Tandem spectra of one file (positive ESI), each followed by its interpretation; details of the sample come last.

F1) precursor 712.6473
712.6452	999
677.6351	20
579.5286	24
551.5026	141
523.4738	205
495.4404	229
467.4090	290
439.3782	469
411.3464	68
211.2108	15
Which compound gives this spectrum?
triacylglycerol; TG 40:0; C43H82O6; [M+NH4]+. Observed at 572 s.
Peak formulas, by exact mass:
- 712.6452: C43H86NO6+ precursor
- 551.5026: C35H67O4+ (loss of C8H19NO2)
- 523.4738: C33H63O4+ (loss of C10H23NO2)
- 495.4404: C31H59O4+
- 467.4090: C29H55O4+
- 439.3782: C27H51O4+
- 411.3464: C25H47O4+

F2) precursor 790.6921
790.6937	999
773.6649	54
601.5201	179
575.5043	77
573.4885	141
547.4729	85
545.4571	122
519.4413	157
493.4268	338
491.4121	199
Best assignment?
[M+NH4]+ of TG 46:3, C49H88O6 (rule-based lipid annotation). Observed at 580 s.
Peak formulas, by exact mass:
- 790.6937: C49H92NO6+ precursor
- 773.6649: C49H89O6+ (loss of NH3)
- 601.5201: C39H69O4+ (loss of C10H23NO2)
- 575.5043: C37H67O4+
- 573.4885: C37H65O4+
- 547.4729: C35H63O4+
- 545.4571: C35H61O4+
- 519.4413: C33H59O4+
- 493.4268: C31H57O4+
- 491.4121: C31H55O4+

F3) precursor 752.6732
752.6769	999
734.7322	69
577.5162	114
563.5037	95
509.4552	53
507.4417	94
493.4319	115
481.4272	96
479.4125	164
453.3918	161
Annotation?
Level 3: TG 43:1 | C46H86O6 | [M+NH4]+. Observed at 584 s.
Peak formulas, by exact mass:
- 752.6769: C46H90NO6+ precursor
- 577.5162: C37H69O4+ (loss of C9H21NO2)
- 563.5037: C36H67O4+ (loss of C10H23NO2)
- 509.4552: C32H61O4+
- 507.4417: C32H59O4+
- 481.4272: C30H57O4+
- 479.4125: C30H55O4+
- 453.3918: C28H53O4+

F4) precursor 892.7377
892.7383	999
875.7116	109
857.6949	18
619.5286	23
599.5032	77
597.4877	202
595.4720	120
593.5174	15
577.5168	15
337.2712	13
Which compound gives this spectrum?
[M+NH4]+ of TG 54:8, C57H94O6 (rule-based lipid annotation). Observed at 584 s.
Peak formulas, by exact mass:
- 892.7383: C57H98NO6+ precursor
- 875.7116: C57H95O6+ (loss of NH3)
- 619.5286: C39H71O5+
- 599.5032: C39H67O4+
- 597.4877: C39H65O4+
- 595.4720: C39H63O4+
- 593.5174: C37H69O5+
- 577.5168: C37H69O4+

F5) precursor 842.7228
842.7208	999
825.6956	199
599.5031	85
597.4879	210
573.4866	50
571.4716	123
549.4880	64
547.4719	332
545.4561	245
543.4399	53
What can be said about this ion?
triacylglycerol; TG 50:5; C53H92O6; [M+NH4]+. Observed at 590 s.
Peak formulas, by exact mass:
- 842.7208: C53H96NO6+ precursor
- 825.6956: C53H93O6+ (loss of NH3)
- 599.5031: C39H67O4+
- 597.4879: C39H65O4+
- 573.4866: C37H65O4+
- 571.4716: C37H63O4+
- 549.4880: C35H65O4+
- 547.4719: C35H63O4+
- 545.4561: C35H61O4+
- 543.4399: C35H59O4+

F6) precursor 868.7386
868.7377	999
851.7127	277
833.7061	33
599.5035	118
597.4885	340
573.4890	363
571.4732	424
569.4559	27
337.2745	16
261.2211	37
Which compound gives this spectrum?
Lipid: TG 52:6 (C55H94O6, [M+NH4]+). Observed at 591 s.
Peak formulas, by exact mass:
- 868.7377: C55H98NO6+ precursor
- 851.7127: C55H95O6+ (loss of NH3)
- 833.7061: C55H93O5+ (loss of H2O + NH3)
- 599.5035: C39H67O4+
- 597.4885: C39H65O4+
- 573.4890: C37H65O4+
- 571.4732: C37H63O4+
- 569.4559: C37H61O4+
- 261.2211: C18H29O+

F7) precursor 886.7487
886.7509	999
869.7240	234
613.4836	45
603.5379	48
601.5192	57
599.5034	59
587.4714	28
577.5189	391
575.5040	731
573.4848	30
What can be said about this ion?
Ion formula probably C55H100NO7+. Observed at 591 s.
Peak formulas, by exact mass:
- 886.7509: C55H100NO7+ precursor
- 869.7240: C55H97O7+ (loss of NH3)
- 613.4836: C39H65O5+
- 603.5379: C39H71O4+
- 601.5192: C39H69O4+
- 599.5034: C39H67O4+
- 577.5189: C37H69O4+
- 575.5040: C37H67O4+

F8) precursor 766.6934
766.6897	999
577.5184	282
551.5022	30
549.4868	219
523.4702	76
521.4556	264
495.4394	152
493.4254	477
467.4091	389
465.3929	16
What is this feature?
[M+NH4]+ of TG 44:1, C47H88O6 (rule-based lipid annotation). Observed at 593 s.
Peak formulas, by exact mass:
- 766.6897: C47H92NO6+ precursor
- 577.5184: C37H69O4+ (loss of C10H23NO2)
- 551.5022: C35H67O4+
- 549.4868: C35H65O4+
- 523.4702: C33H63O4+
- 521.4556: C33H61O4+
- 495.4394: C31H59O4+
- 493.4254: C31H57O4+
- 467.4091: C29H55O4+

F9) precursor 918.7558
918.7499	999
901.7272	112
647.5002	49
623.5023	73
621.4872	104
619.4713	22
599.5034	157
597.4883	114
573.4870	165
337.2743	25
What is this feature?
Lipid: TG 56:9 (C59H96O6, [M+NH4]+). Observed at 593 s.
Peak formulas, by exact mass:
- 918.7499: C59H100NO6+ precursor
- 901.7272: C59H97O6+ (loss of NH3)
- 647.5002: C43H67O4+
- 623.5023: C41H67O4+
- 621.4872: C41H65O4+
- 619.4713: C41H63O4+
- 599.5034: C39H67O4+
- 597.4883: C39H65O4+
- 573.4870: C37H65O4+
- 337.2743: C21H37O3+

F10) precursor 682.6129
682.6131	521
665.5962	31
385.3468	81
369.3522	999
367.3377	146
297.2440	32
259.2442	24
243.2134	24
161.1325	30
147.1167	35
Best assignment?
[M+NH4]+ of CE 18:2;O, C45H76O3. (p = 0.94). Observed at 594 s.
Peak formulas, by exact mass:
- 682.6131: C45H80NO3+ precursor
- 385.3468: C27H45O+
- 369.3522: C27H45+
- 367.3377: C27H43+

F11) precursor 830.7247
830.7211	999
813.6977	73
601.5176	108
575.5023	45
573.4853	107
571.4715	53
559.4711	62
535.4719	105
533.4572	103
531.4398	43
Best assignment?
Level 3: TG 49:4 | C52H92O6 | [M+NH4]+. Only the total of carbons and double bonds is known. Observed at 595 s.
Peak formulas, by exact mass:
- 830.7211: C52H96NO6+ precursor
- 813.6977: C52H93O6+ (loss of NH3)
- 601.5176: C39H69O4+
- 575.5023: C37H67O4+
- 573.4853: C37H65O4+
- 571.4715: C37H63O4+
- 559.4711: C36H63O4+
- 535.4719: C34H63O4+
- 533.4572: C34H61O4+
- 531.4398: C34H59O4+

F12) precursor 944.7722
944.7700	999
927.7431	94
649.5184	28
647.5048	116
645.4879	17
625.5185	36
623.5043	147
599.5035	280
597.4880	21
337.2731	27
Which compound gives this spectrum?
Lipid: TG 58:10 (C61H98O6, [M+NH4]+). Only the total of carbons and double bonds is known. Observed at 598 s.
Peak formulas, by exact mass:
- 944.7700: C61H102NO6+ precursor
- 927.7431: C61H99O6+ (loss of NH3)
- 649.5184: C43H69O4+
- 647.5048: C43H67O4+
- 645.4879: C43H65O4+
- 625.5185: C41H69O4+
- 623.5043: C41H67O4+
- 599.5035: C39H67O4+
- 597.4880: C39H65O4+
- 337.2731: C21H37O3+

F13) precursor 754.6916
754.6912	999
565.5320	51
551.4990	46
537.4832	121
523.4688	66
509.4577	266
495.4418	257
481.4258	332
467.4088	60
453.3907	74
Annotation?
Lipid: TG 43:0 (C46H88O6, [M+NH4]+). Sum composition; the individual chains are not resolved. Observed at 600 s.
Peak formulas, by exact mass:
- 754.6912: C46H92NO6+ precursor
- 509.4577: C32H61O4+
- 495.4418: C31H59O4+
- 481.4258: C30H57O4+
- 467.4088: C29H55O4+

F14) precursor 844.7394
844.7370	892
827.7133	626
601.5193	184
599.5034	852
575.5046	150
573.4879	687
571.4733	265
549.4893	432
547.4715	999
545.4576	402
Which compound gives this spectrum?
triacylglycerol; TG 50:4; C53H94O6; [M+NH4]+. Observed at 600 s.
Peak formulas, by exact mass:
- 844.7370: C53H98NO6+ precursor
- 827.7133: C53H95O6+ (loss of NH3)
- 601.5193: C39H69O4+
- 599.5034: C39H67O4+
- 575.5046: C37H67O4+
- 573.4879: C37H65O4+
- 571.4733: C37H63O4+
- 549.4893: C35H65O4+
- 547.4715: C35H63O4+
- 545.4576: C35H61O4+

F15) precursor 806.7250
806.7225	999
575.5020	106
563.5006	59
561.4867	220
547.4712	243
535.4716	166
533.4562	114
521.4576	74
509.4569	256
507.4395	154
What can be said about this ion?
[M+NH4]+ of TG 47:2, C50H92O6 (rule-based lipid annotation). Observed at 602 s.
Peak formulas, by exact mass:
- 806.7225: C50H96NO6+ precursor
- 575.5020: C37H67O4+
- 561.4867: C36H65O4+
- 547.4712: C35H63O4+
- 535.4716: C34H63O4+
- 533.4562: C34H61O4+
- 521.4576: C33H61O4+
- 509.4569: C32H61O4+
- 507.4395: C32H59O4+

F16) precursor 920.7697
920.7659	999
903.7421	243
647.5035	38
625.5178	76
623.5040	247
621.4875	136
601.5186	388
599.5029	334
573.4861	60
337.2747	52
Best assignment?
triacylglycerol; TG 56:8; C59H98O6; [M+NH4]+. Observed at 603 s.
Peak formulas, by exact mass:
- 920.7659: C59H102NO6+ precursor
- 903.7421: C59H99O6+ (loss of NH3)
- 647.5035: C43H67O4+
- 625.5178: C41H69O4+
- 623.5040: C41H67O4+
- 621.4875: C41H65O4+
- 601.5186: C39H69O4+
- 599.5029: C39H67O4+
- 573.4861: C37H65O4+
- 337.2747: C21H37O3+

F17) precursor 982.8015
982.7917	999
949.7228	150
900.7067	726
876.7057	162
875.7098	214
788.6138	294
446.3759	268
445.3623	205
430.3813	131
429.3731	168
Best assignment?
Unknown. Observed at 604 s.

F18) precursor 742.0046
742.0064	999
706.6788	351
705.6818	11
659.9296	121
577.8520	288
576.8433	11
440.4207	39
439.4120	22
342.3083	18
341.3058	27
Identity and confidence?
Unknown. Observed at 605 s.

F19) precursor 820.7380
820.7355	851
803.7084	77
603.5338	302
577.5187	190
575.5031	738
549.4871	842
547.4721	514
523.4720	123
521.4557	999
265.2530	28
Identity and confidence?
triacylglycerol; TG 48:2; C51H94O6; [M+NH4]+. Only the total of carbons and double bonds is known. Observed at 607 s.
Peak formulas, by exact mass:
- 820.7355: C51H98NO6+ precursor
- 803.7084: C51H95O6+ (loss of NH3)
- 603.5338: C39H71O4+
- 577.5187: C37H69O4+
- 575.5031: C37H67O4+
- 549.4871: C35H65O4+
- 547.4721: C35H63O4+
- 523.4720: C33H63O4+
- 521.4557: C33H61O4+

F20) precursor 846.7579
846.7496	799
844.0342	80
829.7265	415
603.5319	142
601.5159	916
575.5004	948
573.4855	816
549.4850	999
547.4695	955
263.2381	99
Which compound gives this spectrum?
[M+NH4]+ of TG 50:3, C53H96O6 (rule-based lipid annotation). Observed at 610 s.
Peak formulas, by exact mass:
- 846.7496: C53H100NO6+ precursor
- 829.7265: C53H97O6+ (loss of NH3)
- 603.5319: C39H71O4+
- 573.4855: C37H65O4+
- 547.4695: C35H63O4+
- 263.2381: C18H31O+

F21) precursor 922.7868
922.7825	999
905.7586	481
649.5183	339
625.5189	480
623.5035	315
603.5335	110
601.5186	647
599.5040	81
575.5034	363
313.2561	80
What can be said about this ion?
Level 3: TG 56:7 | C59H100O6 | [M+NH4]+. Observed at 613 s.
Peak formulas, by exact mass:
- 922.7825: C59H104NO6+ precursor
- 905.7586: C59H101O6+ (loss of NH3)
- 649.5183: C43H69O4+
- 625.5189: C41H69O4+
- 623.5035: C41H67O4+
- 603.5335: C39H71O4+
- 601.5186: C39H69O4+
- 599.5040: C39H67O4+
- 575.5034: C37H67O4+
- 313.2561: C22H33O+

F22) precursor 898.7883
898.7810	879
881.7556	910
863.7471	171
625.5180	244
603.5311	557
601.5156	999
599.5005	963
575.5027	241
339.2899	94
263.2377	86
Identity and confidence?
Level 3: TG 54:5 | C57H100O6 | [M+NH4]+. Observed at 618 s.
Peak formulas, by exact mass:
- 898.7810: C57H104NO6+ precursor
- 881.7556: C57H101O6+ (loss of NH3)
- 863.7471: C57H99O5+ (loss of H2O + NH3)
- 625.5180: C41H69O4+
- 599.5005: C39H67O4+
- 575.5027: C37H67O4+
- 339.2899: C21H39O3+
- 263.2377: C18H31O+

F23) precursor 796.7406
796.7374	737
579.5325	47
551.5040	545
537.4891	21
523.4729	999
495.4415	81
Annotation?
triacylglycerol; TG 46:0; C49H94O6; [M+NH4]+. Observed at 622 s.
Peak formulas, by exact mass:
- 796.7374: C49H98NO6+ precursor
- 579.5325: C37H71O4+
- 551.5040: C35H67O4+
- 523.4729: C33H63O4+
- 495.4415: C31H59O4+

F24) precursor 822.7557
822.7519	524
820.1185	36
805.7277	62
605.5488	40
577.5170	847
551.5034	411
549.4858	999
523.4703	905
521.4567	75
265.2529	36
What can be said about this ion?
triacylglycerol; TG 48:1; C51H96O6; [M+NH4]+. Observed at 622 s.
Peak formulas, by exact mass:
- 822.7519: C51H100NO6+ precursor
- 805.7277: C51H97O6+ (loss of NH3)
- 577.5170: C37H69O4+
- 551.5034: C35H67O4+
- 549.4858: C35H65O4+
- 523.4703: C33H63O4+
- 521.4567: C33H61O4+

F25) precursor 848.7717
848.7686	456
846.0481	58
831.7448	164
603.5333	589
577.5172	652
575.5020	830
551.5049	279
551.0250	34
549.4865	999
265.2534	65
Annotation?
Lipid: TG 50:2 (C53H98O6, [M+NH4]+). Observed at 623 s.
Peak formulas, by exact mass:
- 848.7686: C53H102NO6+ precursor
- 831.7448: C53H99O6+ (loss of NH3)
- 603.5333: C39H71O4+
- 577.5172: C37H69O4+
- 575.5020: C37H67O4+
- 551.5049: C35H67O4+
- 549.4865: C35H65O4+
- 265.2534: C18H33O+

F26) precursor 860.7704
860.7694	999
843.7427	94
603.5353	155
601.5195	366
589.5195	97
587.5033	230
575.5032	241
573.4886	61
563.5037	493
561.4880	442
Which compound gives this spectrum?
Lipid: TG 51:3 (C54H98O6, [M+NH4]+). Observed at 623 s.
Peak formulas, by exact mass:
- 860.7694: C54H102NO6+ precursor
- 843.7427: C54H99O6+ (loss of NH3)
- 603.5353: C39H71O4+
- 601.5195: C39H69O4+
- 589.5195: C38H69O4+
- 587.5033: C38H67O4+
- 575.5032: C37H67O4+
- 573.4886: C37H65O4+
- 563.5037: C36H67O4+
- 561.4880: C36H65O4+

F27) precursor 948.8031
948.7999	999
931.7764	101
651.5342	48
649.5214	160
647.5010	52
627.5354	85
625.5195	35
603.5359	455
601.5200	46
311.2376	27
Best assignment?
triacylglycerol; TG 58:8; C61H102O6; [M+NH4]+. Observed at 624 s.
Peak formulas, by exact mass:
- 948.7999: C61H106NO6+ precursor
- 931.7764: C61H103O6+ (loss of NH3)
- 651.5342: C43H71O4+
- 649.5214: C43H69O4+
- 647.5010: C43H67O4+
- 627.5354: C41H71O4+
- 625.5195: C41H69O4+
- 603.5359: C39H71O4+
- 601.5200: C39H69O4+
- 311.2376: C22H31O+

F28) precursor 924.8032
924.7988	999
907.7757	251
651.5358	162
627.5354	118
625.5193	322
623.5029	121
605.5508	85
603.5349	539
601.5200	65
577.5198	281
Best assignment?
Lipid: TG 56:6 (C59H102O6, [M+NH4]+). Observed at 628 s.
Peak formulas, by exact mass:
- 924.7988: C59H106NO6+ precursor
- 907.7757: C59H103O6+ (loss of NH3)
- 651.5358: C43H71O4+
- 627.5354: C41H71O4+
- 625.5193: C41H69O4+
- 623.5029: C41H67O4+
- 605.5508: C39H73O4+
- 603.5349: C39H71O4+
- 601.5200: C39H69O4+
- 577.5198: C37H69O4+

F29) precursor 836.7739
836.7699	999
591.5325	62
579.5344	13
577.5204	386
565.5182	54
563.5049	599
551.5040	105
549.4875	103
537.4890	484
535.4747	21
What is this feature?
Lipid: TG 49:1 (C52H98O6, [M+NH4]+). Observed at 633 s.
Peak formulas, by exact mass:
- 836.7699: C52H102NO6+ precursor
- 591.5325: C38H71O4+
- 577.5204: C37H69O4+
- 565.5182: C36H69O4+
- 563.5049: C36H67O4+
- 551.5040: C35H67O4+
- 549.4875: C35H65O4+
- 537.4890: C34H65O4+

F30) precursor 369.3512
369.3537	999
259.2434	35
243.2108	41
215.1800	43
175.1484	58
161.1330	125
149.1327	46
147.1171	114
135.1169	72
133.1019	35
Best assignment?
Composition C27H45+; not identified further. Class: Steroids and steroid derivatives. (p = 1.00). Observed at 635 s.
Peak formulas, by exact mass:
- 369.3537: C27H45+ precursor
- 259.2434: C19H31+ (loss of C8H14)
- 243.2108: C18H27+ (loss of C9H18)
- 215.1800: C16H23+ (loss of C11H22)
- 175.1484: C13H19+ (loss of C14H26)
- 161.1330: C12H17+
- 149.1327: C11H17+
- 147.1171: C11H15+
- 135.1169: C10H15+
- 133.1019: C10H13+

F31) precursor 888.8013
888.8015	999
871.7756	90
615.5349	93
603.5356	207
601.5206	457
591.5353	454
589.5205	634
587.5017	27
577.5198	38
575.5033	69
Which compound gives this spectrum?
triacylglycerol; TG 53:3; C56H102O6; [M+NH4]+. Observed at 636 s.
Peak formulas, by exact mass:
- 888.8015: C56H106NO6+ precursor
- 871.7756: C56H103O6+ (loss of NH3)
- 615.5349: C40H71O4+
- 603.5356: C39H71O4+
- 601.5206: C39H69O4+
- 591.5353: C38H71O4+
- 589.5205: C38H69O4+
- 587.5017: C38H67O4+
- 577.5198: C37H69O4+
- 575.5033: C37H67O4+

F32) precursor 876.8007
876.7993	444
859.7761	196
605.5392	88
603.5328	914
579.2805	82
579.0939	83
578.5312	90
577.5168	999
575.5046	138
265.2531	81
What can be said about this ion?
Lipid: TG 52:2 (C55H102O6, [M+NH4]+). Observed at 638 s.
Peak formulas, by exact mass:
- 876.7993: C55H106NO6+ precursor
- 859.7761: C55H103O6+ (loss of NH3)
- 603.5328: C39H71O4+
- 577.5168: C37H69O4+
- 575.5046: C37H67O4+
- 265.2531: C18H33O+

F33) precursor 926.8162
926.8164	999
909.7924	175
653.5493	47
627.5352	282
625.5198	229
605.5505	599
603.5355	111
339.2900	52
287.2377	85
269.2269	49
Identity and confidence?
Lipid: TG 56:5 (C59H104O6, [M+NH4]+). Observed at 639 s.
Peak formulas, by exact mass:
- 926.8164: C59H108NO6+ precursor
- 909.7924: C59H105O6+ (loss of NH3)
- 653.5493: C43H73O4+
- 627.5352: C41H71O4+
- 625.5198: C41H69O4+
- 605.5505: C39H73O4+
- 603.5355: C39H71O4+
- 339.2900: C21H39O3+
- 287.2377: C20H31O+
- 269.2269: C20H29+

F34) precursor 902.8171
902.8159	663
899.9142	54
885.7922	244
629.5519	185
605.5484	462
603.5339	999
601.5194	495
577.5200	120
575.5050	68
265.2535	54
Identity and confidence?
Level 3: TG 54:3 | C57H104O6 | [M+NH4]+. Observed at 641 s.
Peak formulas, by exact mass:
- 902.8159: C57H108NO6+ precursor
- 885.7922: C57H105O6+ (loss of NH3)
- 629.5519: C41H73O4+
- 605.5484: C39H73O4+
- 603.5339: C39H71O4+
- 601.5194: C39H69O4+
- 577.5200: C37H69O4+
- 575.5050: C37H67O4+
- 265.2535: C18H33O+

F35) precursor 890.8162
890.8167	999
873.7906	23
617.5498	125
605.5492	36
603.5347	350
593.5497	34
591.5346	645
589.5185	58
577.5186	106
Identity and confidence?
[M+NH4]+ of TG 53:2, C56H104O6 (rule-based lipid annotation). Observed at 650 s.
Peak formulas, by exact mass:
- 890.8167: C56H108NO6+ precursor
- 617.5498: C40H73O4+
- 605.5492: C39H73O4+
- 603.5347: C39H71O4+
- 593.5497: C38H73O4+
- 591.5346: C38H71O4+
- 589.5185: C38H69O4+
- 577.5186: C37H69O4+

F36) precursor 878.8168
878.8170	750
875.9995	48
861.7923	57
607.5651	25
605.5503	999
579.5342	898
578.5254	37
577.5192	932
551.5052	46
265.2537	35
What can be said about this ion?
triacylglycerol; TG 52:1; C55H104O6; [M+NH4]+. Sum composition; the individual chains are not resolved. Observed at 651 s.
Peak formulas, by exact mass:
- 878.8170: C55H108NO6+ precursor
- 861.7923: C55H105O6+ (loss of NH3)
- 605.5503: C39H73O4+
- 579.5342: C37H71O4+
- 577.5192: C37H69O4+
- 551.5052: C35H67O4+

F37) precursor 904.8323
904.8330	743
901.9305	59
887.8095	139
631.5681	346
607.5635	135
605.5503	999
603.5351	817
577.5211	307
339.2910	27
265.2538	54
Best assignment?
[M+NH4]+ of TG 54:2, C57H106O6 (rule-based lipid annotation). Sum composition; the individual chains are not resolved. Observed at 652 s.
Peak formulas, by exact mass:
- 904.8330: C57H110NO6+ precursor
- 887.8095: C57H107O6+ (loss of NH3)
- 631.5681: C41H75O4+
- 607.5635: C39H75O4+
- 605.5503: C39H73O4+
- 603.5351: C39H71O4+
- 577.5211: C37H69O4+
- 265.2538: C18H33O+

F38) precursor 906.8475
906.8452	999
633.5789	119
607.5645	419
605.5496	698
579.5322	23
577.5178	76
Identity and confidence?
Lipid: TG 54:1 (C57H108O6, [M+NH4]+). Observed at 667 s.
Peak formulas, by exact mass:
- 906.8452: C57H112NO6+ precursor
- 633.5789: C41H77O4+
- 607.5645: C39H75O4+
- 605.5496: C39H73O4+
- 577.5178: C37H69O4+

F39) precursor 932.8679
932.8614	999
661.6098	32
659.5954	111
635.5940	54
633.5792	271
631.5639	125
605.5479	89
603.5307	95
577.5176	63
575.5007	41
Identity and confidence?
Level 3: TG 56:2 | C59H110O6 | [M+NH4]+. Observed at 670 s.
Peak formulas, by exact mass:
- 932.8614: C59H114NO6+ precursor
- 661.6098: C43H81O4+
- 659.5954: C43H79O4+
- 633.5792: C41H77O4+
- 631.5639: C41H75O4+
- 605.5479: C39H73O4+
- 577.5176: C37H69O4+
- 575.5007: C37H67O4+

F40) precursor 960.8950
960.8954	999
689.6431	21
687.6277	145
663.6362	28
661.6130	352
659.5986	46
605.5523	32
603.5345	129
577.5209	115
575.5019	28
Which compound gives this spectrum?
Lipid: TG 58:2 (C61H114O6, [M+NH4]+). Observed at 680 s.
Peak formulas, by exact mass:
- 960.8954: C61H118NO6+ precursor
- 689.6431: C45H85O4+
- 687.6277: C45H83O4+
- 663.6362: C43H83O4+
- 661.6130: C43H81O4+
- 659.5986: C43H79O4+
- 605.5523: C39H73O4+
- 603.5345: C39H71O4+
- 577.5209: C37H69O4+
- 575.5019: C37H67O4+

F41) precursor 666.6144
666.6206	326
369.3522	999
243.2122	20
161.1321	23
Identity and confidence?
Fragments are those of a cholesteryl ester. Mass fits CE 18:2, C45H76O2, as [M+NH4]+. Observed at 813 s.
Peak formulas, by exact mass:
- 666.6206: C45H80NO2+ precursor
- 369.3522: C27H45+

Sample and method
Organism or sample type: Homo sapiens
Sample: material: fasted plasma; method: positive mode QTOF; clinical group: bipolar disorder
Dataset: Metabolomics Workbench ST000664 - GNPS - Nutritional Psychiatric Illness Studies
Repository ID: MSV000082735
